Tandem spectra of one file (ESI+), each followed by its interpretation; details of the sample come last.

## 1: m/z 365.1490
79.0549: 5% C6H7+; 81.0705: 7% C6H9+; 91.0546: 5% C7H7+; 93.0704: 7% C7H9+; 95.0861: 5% C7H11+; 105.0703: 5% C8H9+; 107.0859: 5% C8H11+; 109.0652: 7% C7H9O+; 119.0858: 7% C9H11+; 131.0856: 5% C10H11+; 137.0598: 8% C8H9O2+; 161.0961: 5% C11H13O+; 217.0837: 7% C11H14NaO3+; 231.0993: 5% C12H16NaO3+; 257.1146: 8% C14H18NaO3+; 311.1629: 5%; 329.1725: 100% C18H26NaO4+ (loss of HCl); 365.1483: 38% C18H27ClNaO4+ precursor
Which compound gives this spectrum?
Ion C18H27ClNaO4+, likely [M+Na]+ of C18H27ClO4; structure open. Confidence 0.94. tR 9.2 min.

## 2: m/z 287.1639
91.0548: 32% C7H7+; 105.0703: 36% C8H9+; 107.0495: 34% C7H7O+; 117.0701: 32% C9H9+; 119.0858: 37% C9H11+; 129.0701: 28% C10H9+; 131.0856: 29% C10H11+; 133.0650: 30% C9H9O+; 133.1013: 35%; 143.0856: 33% C11H11+; 145.0648: 23% C10H9O+; 171.0804: 37% C12H11O+; 173.0962: 28% C12H13O+; 175.1118: 30% C12H15O+; 185.0962: 29% C13H13O+; 227.1430: 35%; 269.1535: 63% C18H21O2+ (loss of H2O); 287.1642: 100% C18H23O3+ precursor
Which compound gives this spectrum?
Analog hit: a known compound | CCCCC=CC=CC1=C(C=CCCCCC(=O)O)CCC1=O | [M+H]+ | delta -30.0470 | -C2H6. That gives C18H22O3 ([M+H]+). The scaffold is a hypothesis. tR 9.2 min.

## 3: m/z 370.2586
81.0705: 41% C6H9+; 83.0862: 56% C6H11+; 93.0704: 45% C7H9+; 95.0497: 45% C6H7O+; 95.0860: 71% C7H11+; 105.0702: 30% C8H9+; 107.0859: 62% C8H11+; 109.0651: 100% C7H9O+; 109.1015: 41% C8H13+; 113.0601: 35% C6H9O2+; 123.0807: 36% C8H11O+; 125.0963: 31% C8H13O+; 135.0805: 46% C9H11O+; 149.0962: 64% C10H13O+; 165.1275: 65% C11H17O+; 167.1067: 69% C10H15O2+; 335.2215: 40% C20H31O4+ (loss of H2O + NH3); 370.2603: 53% C20H36NO5+ precursor
Which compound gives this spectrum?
The ion is C20H36NO5+. Confidence 1.00. tR 9.2 min.

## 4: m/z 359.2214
79.0549: 38% C6H7+; 81.0705: 55% C6H9+; 91.0548: 45% C7H7+; 93.0704: 38% C7H9+; 105.0703: 42% C8H9+; 107.0859: 26% C8H11+; 109.0651: 27% C7H9O+; 117.0701: 46% C9H9+; 119.0858: 41% C9H11+; 129.0701: 32% C10H9+; 131.0856: 50% C10H11+; 133.1013: 37% C10H13+; 143.0856: 27% C11H11+; 145.1012: 35% C11H13+; 187.1481: 26% C14H19+; 323.2002: 26% C22H27O2+ (loss of 2 H2O); 341.2108: 39% C22H29O3+ (loss of H2O); 359.2209: 100% C22H31O4+ precursor
Annotation?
The ion is C22H31O4+. Confidence 1.00. tR 9.2 min.

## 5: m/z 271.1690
79.0548: 20% C6H7+; 91.0547: 22% C7H7+; 105.0702: 24% C8H9+; 117.0701: 25% C9H9+; 129.0700: 28% C10H9+; 131.0856: 21% C10H11+; 143.0855: 31% C11H11+; 155.0855: 27% C12H11+; 157.1012: 28% C12H13+; 169.1012: 42% C13H13+; 171.1168: 28% C13H15+; 173.0962: 38% C12H13O+ (loss of C6H10O); 183.1171: 22% C14H15+ (loss of C4H8O2); 211.1480: 77% C16H19+ (loss of C2H4O2); 226.1226: 48%; 228.1258: 23%; 253.1582: 24% C18H21O+ (loss of H2O); 271.1699: 100% C18H23O2+ precursor
What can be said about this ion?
The ion is C18H23O2+. Confidence 1.00. tR 9.2 min.

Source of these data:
Source given for the study: Lingulodinium
MS platform: Q Exactive
Preparation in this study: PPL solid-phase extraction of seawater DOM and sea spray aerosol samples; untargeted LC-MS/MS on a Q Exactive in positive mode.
Setting: coastal pier, red tide bloom
Method: positive mode
Material: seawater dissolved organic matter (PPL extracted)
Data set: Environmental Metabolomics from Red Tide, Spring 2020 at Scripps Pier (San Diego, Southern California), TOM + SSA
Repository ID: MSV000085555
